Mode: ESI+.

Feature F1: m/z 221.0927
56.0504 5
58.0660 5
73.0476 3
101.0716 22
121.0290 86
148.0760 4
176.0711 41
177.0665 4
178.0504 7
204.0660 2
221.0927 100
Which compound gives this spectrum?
Likely formula C11H12N2O3 ([M+H]+, ion C11H13N2O3+). Estimated probability 0.87. Elutes at 10.3 min.
Possible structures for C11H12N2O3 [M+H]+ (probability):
- CC1OC(c2ccccc2O)=NC1C(N)=O: 0.48
- CC1N=C(O)C1NC(=O)c1ccccc1O (in silico): 0.05
- other: 0.47
Peak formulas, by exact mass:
- 56.0504 = C3H6N+
- 58.0660 = C3H8N+
- 101.0716 = C4H9N2O+
- 121.0290 = C7H5O2+
- 148.0760 = C9H10NO+
- 176.0711 = C10H10NO2+
- 177.0665 = C9H9N2O2+
- 178.0504 = C9H8NO3+
- 221.0927 = precursor

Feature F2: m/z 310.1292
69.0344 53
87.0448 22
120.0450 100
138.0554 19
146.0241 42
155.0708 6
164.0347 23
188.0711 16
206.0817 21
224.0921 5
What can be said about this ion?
Likely formula C15H19NO6 ([M+H]+, ion C15H20NO6+). Class: Benzene and substituted derivatives. Estimated probability 0.99. Elutes at 10.3 min.
Possible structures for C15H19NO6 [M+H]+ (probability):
- CC(O)CC(=O)OC(C)CC(=O)Nc1ccccc1C(=O)O (in silico): 0.10
- other: 0.90
Peak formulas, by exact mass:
- 69.0344 = C4H5O+
- 87.0448 = C4H7O2+
- 120.0450 = C7H6NO+
- 138.0554 = C7H8NO2+
- 155.0708 = C8H11O3+
- 164.0347 = C8H6NO3+
- 188.0711 = C11H10NO2+
- 206.0817 = C11H12NO3+
- 224.0921 = C11H14NO4+

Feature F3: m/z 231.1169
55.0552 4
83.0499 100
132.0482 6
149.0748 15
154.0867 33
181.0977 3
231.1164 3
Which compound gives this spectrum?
Composition C10H19N2O2S+; not identified further. Class: Carboxylic acids and derivatives. Estimated probability 0.96. Elutes at 10.5 min.
Peak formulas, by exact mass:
- 83.0499 = C5H7O+
- 132.0482 = C5H10NOS+
- 149.0748 = C5H13N2OS+
- 154.0867 = C8H12NO2+
- 231.1164 = precursor

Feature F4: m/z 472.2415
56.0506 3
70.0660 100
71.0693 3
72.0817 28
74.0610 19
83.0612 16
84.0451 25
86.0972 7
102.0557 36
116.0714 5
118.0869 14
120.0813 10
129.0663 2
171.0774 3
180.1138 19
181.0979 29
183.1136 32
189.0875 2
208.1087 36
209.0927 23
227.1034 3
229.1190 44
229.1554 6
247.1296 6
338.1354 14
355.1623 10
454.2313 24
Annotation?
Likely formula C20H33N5O8 ([M+H]+, ion C20H34N5O8+). Estimated probability 0.98. Elutes at 10.6 min.
Possible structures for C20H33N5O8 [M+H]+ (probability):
- CC(C)C(NC(=O)C(CCC(=O)O)NC(=O)C1CCCN1C(=O)C(N)CCC(N)=O)C(=O)O (in silico): 0.12
- other: 0.88
Peak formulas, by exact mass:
- 70.0660 = C4H8N+
- 72.0817 = C4H10N+
- 74.0610 = C3H8NO+
- 83.0612 = C4H7N2+
- 84.0451 = C4H6NO+
- 86.0972 = C5H12N+
- 102.0557 = C4H8NO2+
- 116.0714 = C5H10NO2+
- 118.0869 = C5H12NO2+
- 120.0813 = C8H10N+
- 180.1138 = C9H14N3O+
- 181.0979 = C9H13N2O2+
- 183.1136 = C9H15N2O2+
- 208.1087 = C10H14N3O2+
- 209.0927 = C10H13N2O3+
- 229.1190 = C10H17N2O4+
- 229.1554 = C11H21N2O3+
- 247.1296 = C10H19N2O5+
- 338.1354 = C15H20N3O6+
- 355.1623 = C15H23N4O6+
- 454.2313 = C20H32N5O7+

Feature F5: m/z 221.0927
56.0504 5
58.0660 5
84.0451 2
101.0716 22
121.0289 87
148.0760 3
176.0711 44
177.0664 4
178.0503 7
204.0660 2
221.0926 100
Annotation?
Likely formula C11H12N2O3 ([M+H]+, ion C11H13N2O3+). Estimated probability 0.87. Elutes at 10.6 min.
Possible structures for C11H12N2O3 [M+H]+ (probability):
- CC1OC(c2ccccc2O)=NC1C(N)=O: 0.48
- CC1N=C(O)C1NC(=O)c1ccccc1O (in silico): 0.05
- other: 0.47
Peak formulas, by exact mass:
- 56.0504 = C3H6N+
- 58.0660 = C3H8N+
- 101.0716 = C4H9N2O+
- 121.0289 = C7H5O2+
- 176.0711 = C10H10NO2+
- 177.0664 = C9H9N2O2+
- 178.0503 = C9H8NO3+
- 221.0926 = precursor

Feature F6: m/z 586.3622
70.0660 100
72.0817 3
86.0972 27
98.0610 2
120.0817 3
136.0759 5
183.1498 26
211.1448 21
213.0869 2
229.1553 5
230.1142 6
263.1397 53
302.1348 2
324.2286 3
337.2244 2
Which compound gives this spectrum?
Composition C31H48N5O6+; not identified further. Estimated probability 1.00. Elutes at 10.7 min.
Peak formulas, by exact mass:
- 70.0660 = C4H8N+
- 86.0972 = C5H12N+
- 136.0759 = C8H10NO+
- 183.1498 = C10H19N2O+
- 211.1448 = C11H19N2O2+
- 229.1553 = C11H21N2O3+
- 230.1142 = C9H16N3O4+
- 263.1397 = C14H19N2O3+

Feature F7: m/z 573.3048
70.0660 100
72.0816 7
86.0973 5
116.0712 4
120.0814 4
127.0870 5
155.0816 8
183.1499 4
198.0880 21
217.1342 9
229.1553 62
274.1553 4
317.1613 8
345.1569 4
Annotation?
Likely formula C28H40N6O7 ([M+H]+, ion C28H41N6O7+). Estimated probability 0.96. Elutes at 10.8 min.
Peak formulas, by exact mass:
- 70.0660 = C4H8N+
- 72.0816 = C4H10N+
- 86.0973 = C5H12N+
- 116.0712 = C5H10NO2+
- 120.0814 = C8H10N+
- 127.0870 = C6H11N2O+
- 155.0816 = C7H11N2O2+
- 198.0880 = C8H12N3O3+
- 217.1342 = C13H17N2O+
- 229.1553 = C11H21N2O3+
- 274.1553 = C15H20N3O2+

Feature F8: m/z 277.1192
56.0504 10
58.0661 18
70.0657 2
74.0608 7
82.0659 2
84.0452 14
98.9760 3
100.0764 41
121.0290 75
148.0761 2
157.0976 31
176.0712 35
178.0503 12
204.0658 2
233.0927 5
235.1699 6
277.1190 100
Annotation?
Composition C14H17N2O4+; not identified further. Class: Carboxylic acids and derivatives. Estimated probability 0.96. Elutes at 10.8 min.
Peak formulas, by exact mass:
- 56.0504 = C3H6N+
- 58.0661 = C3H8N+
- 74.0608 = C3H8NO+
- 84.0452 = C4H6NO+
- 100.0764 = C5H10NO+
- 121.0290 = C7H5O2+
- 157.0976 = C7H13N2O2+
- 176.0712 = C10H10NO2+
- 178.0503 = C9H8NO3+
- 233.0927 = C12H13N2O3+
- 277.1190 = precursor

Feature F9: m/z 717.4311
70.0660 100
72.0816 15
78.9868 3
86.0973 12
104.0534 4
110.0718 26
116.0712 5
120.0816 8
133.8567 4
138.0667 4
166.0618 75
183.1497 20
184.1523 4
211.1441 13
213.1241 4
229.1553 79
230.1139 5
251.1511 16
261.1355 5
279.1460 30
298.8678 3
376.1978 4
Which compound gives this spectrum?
Composition C35H57N8O8+; not identified further. Estimated probability 0.95. Elutes at 10.9 min.
Peak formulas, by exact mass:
- 70.0660 = C4H8N+
- 72.0816 = C4H10N+
- 86.0973 = C5H12N+
- 110.0718 = C5H8N3+
- 116.0712 = C5H10NO2+
- 120.0816 = C8H10N+
- 138.0667 = C6H8N3O+
- 166.0618 = C7H8N3O2+
- 183.1497 = C10H19N2O+
- 211.1441 = C11H19N2O2+
- 229.1553 = C11H21N2O3+
- 230.1139 = C9H16N3O4+
- 251.1511 = C12H19N4O2+
- 261.1355 = C13H17N4O2+
- 279.1460 = C13H19N4O3+

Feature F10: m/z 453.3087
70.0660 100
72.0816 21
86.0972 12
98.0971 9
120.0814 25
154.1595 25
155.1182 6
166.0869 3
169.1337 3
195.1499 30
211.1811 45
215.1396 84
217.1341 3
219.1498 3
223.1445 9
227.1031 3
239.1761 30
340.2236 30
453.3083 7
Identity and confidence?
Likely formula C23H40N4O5 ([M+H]+, ion C23H41N4O5+). Estimated probability 0.93. Elutes at 10.9 min.
Peak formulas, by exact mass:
- 70.0660 = C4H8N+
- 72.0816 = C4H10N+
- 86.0972 = C5H12N+
- 98.0971 = C6H12N+
- 120.0814 = C8H10N+
- 154.1595 = C10H20N+
- 155.1182 = C8H15N2O+
- 195.1499 = C11H19N2O+
- 211.1811 = C12H23N2O+
- 215.1396 = C10H19N2O3+
- 223.1445 = C12H19N2O2+
- 239.1761 = C13H23N2O2+
- 340.2236 = C17H30N3O4+
- 453.3083 = precursor

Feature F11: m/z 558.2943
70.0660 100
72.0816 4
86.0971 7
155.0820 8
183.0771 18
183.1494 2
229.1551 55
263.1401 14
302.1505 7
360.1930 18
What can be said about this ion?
Likely formula C28H39N5O7 ([M+H]+, ion C28H40N5O7+). Estimated probability 0.98. Elutes at 10.9 min.
Peak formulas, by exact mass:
- 70.0660 = C4H8N+
- 86.0971 = C5H12N+
- 155.0820 = C7H11N2O2+
- 183.0771 = C8H11N2O3+
- 229.1551 = C11H21N2O3+
- 263.1401 = C14H19N2O3+
- 302.1505 = C16H20N3O3+
- 360.1930 = C19H26N3O4+

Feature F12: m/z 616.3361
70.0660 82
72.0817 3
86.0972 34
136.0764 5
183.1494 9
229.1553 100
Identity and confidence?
No annotation. Elutes at 10.9 min.

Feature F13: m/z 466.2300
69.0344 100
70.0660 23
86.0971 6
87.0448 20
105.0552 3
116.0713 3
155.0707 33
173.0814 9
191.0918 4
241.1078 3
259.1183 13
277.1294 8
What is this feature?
Composition C20H36NO11+; not identified further. Class: Carboxylic acids and derivatives. Estimated probability 1.00. Elutes at 10.9 min.
Peak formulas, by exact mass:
- 69.0344 = C4H5O+
- 87.0448 = C4H7O2+
- 155.0707 = C8H11O3+
- 173.0814 = C8H13O4+
- 191.0918 = C8H15O5+
- 259.1183 = C12H19O6+
- 277.1294 = C12H21O7+

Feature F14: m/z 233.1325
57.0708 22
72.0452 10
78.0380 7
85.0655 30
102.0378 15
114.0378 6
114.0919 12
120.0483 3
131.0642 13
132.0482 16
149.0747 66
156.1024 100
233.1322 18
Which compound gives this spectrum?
Composition C10H21N2O2S+; not identified further. Class: Carboxylic acids and derivatives. Estimated probability 1.00. Elutes at 11.0 min.
Peak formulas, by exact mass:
- 57.0708 = C4H9+
- 72.0452 = C3H6NO+
- 78.0380 = C2H8NS+
- 85.0655 = C5H9O+
- 102.0378 = C4H8NS+
- 114.0378 = C5H8NS+
- 114.0919 = C6H12NO+
- 131.0642 = C5H11N2S+
- 132.0482 = C5H10NOS+
- 149.0747 = C5H13N2OS+
- 156.1024 = C8H14NO2+
- 233.1322 = precursor

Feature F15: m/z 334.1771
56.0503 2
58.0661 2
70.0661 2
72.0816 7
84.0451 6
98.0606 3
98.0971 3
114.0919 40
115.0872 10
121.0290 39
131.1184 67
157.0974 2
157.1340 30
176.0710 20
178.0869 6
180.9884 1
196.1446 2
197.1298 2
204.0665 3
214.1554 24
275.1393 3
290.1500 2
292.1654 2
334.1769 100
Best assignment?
Likely formula C17H23N3O4 ([M+H]+, ion C17H24N3O4+). Estimated probability 0.96. Elutes at 11.2 min.
Possible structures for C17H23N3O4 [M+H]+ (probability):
- CC(=O)NCCCCNC(=O)C1N=C(c2ccccc2O)OC1C (in silico): 0.18
- other: 0.82
Peak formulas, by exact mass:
- 72.0816 = C4H10N+
- 84.0451 = C4H6NO+
- 98.0606 = C5H8NO+
- 98.0971 = C6H12N+
- 114.0919 = C6H12NO+
- 115.0872 = C5H11N2O+
- 121.0290 = C7H5O2+
- 131.1184 = C6H15N2O+
- 157.1340 = C8H17N2O+
- 176.0710 = C10H10NO2+
- 178.0869 = C10H12NO2+
- 214.1554 = C10H20N3O2+
- 275.1393 = C15H19N2O3+
- 334.1769 = precursor

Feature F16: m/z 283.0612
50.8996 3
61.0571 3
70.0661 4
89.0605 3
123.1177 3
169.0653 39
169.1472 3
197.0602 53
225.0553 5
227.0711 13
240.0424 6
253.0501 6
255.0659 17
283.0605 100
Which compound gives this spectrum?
Composition C16H11O5+; not identified further. Estimated probability 1.00. Elutes at 11.5 min.
Peak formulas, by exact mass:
- 169.0653 = C12H9O+
- 197.0602 = C13H9O2+
- 225.0553 = C14H9O3+
- 227.0711 = C14H11O3+
- 240.0424 = C14H8O4+•
- 253.0501 = C15H9O4+
- 255.0659 = C15H11O4+
- 283.0605 = precursor

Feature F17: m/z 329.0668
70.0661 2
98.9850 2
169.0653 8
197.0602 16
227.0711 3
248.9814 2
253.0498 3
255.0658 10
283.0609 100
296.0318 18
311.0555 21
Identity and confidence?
Likely formula C17H12O7 ([M+H]+, ion C17H13O7+). Estimated probability 0.96. Elutes at 11.5 min.
Peak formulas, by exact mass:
- 169.0653 = C12H9O+
- 197.0602 = C13H9O2+
- 255.0658 = C15H11O4+
- 283.0609 = C16H11O5+
- 311.0555 = C17H11O6+

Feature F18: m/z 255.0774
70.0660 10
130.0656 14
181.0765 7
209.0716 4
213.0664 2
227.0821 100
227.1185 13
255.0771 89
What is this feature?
Likely formula C14H10N2O3 ([M+H]+, ion C14H11N2O3+). Estimated probability 0.93. Elutes at 11.5 min.
Possible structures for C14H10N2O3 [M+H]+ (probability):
- 9H-Pyrido(3,4-b)indole-3-carboxylic acid, 1-acetyl-, CC(=O)c1nc(C(=O)O)cc2c1[nH]c1ccccc12: 0.17
- other: 0.83
Peak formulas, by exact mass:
- 130.0656 = C9H8N+
- 181.0765 = C12H9N2+
- 227.0821 = C13H11N2O2+
- 255.0771 = precursor

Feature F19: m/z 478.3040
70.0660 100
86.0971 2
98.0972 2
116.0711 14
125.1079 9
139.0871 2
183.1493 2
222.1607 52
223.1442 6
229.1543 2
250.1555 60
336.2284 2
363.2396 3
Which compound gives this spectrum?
Composition C24H40N5O5+; not identified further. Class: Polypeptides. Estimated probability 0.96. Elutes at 11.6 min.
Peak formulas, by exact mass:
- 70.0660 = C4H8N+
- 116.0711 = C5H10NO2+
- 125.1079 = C7H13N2+
- 222.1607 = C12H20N3O+
- 223.1442 = C12H19N2O2+
- 250.1555 = C13H20N3O2+

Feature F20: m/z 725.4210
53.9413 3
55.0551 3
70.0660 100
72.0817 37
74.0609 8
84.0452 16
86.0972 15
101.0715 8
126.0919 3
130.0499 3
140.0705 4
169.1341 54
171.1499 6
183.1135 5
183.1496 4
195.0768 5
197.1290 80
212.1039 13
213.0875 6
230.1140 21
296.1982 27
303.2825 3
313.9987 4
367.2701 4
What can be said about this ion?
Composition C33H57N8O10+; not identified further. Estimated probability 0.93. Elutes at 11.6 min.
Peak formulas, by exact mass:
- 70.0660 = C4H8N+
- 72.0817 = C4H10N+
- 74.0609 = C3H8NO+
- 84.0452 = C4H6NO+
- 86.0972 = C5H12N+
- 101.0715 = C4H9N2O+
- 169.1341 = C9H17N2O+
- 171.1499 = C9H19N2O+
- 183.1135 = C9H15N2O2+
- 183.1496 = C10H19N2O+
- 195.0768 = C9H11N2O3+
- 197.1290 = C10H17N2O2+
- 212.1039 = C9H14N3O3+
- 213.0875 = C9H13N2O4+
- 230.1140 = C9H16N3O4+
- 296.1982 = C15H26N3O3+
- 367.2701 = C18H39O7+

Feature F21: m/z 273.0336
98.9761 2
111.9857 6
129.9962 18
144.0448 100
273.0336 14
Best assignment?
Composition C13H9N2O3S+; not identified further. Class: Indoles and derivatives. Estimated probability 1.00. Elutes at 11.7 min.
Peak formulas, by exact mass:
- 111.9857 = C4H2NOS+
- 129.9962 = C4H4NO2S+
- 144.0448 = C9H6NO+
- 273.0336 = precursor

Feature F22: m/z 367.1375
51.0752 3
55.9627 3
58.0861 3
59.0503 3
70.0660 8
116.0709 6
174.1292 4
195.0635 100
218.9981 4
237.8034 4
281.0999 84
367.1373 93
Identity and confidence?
Composition C16H24NaO8+; not identified further. Estimated probability 0.96. Elutes at 11.7 min.
Peak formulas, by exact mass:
- 195.0635 = C8H12NaO4+
- 281.0999 = C12H18NaO6+
- 367.1373 = precursor

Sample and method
Species: Pseudomonas fluorescens
Instrument: Q Exactive
Preparation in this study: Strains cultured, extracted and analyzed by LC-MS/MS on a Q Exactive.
Sample: strain: FW300-N2E3
Project: Tiny Earth JGI strains Batch 1
Tags: Tiny Earth, JGI, Antibiotic Discovery
MassIVE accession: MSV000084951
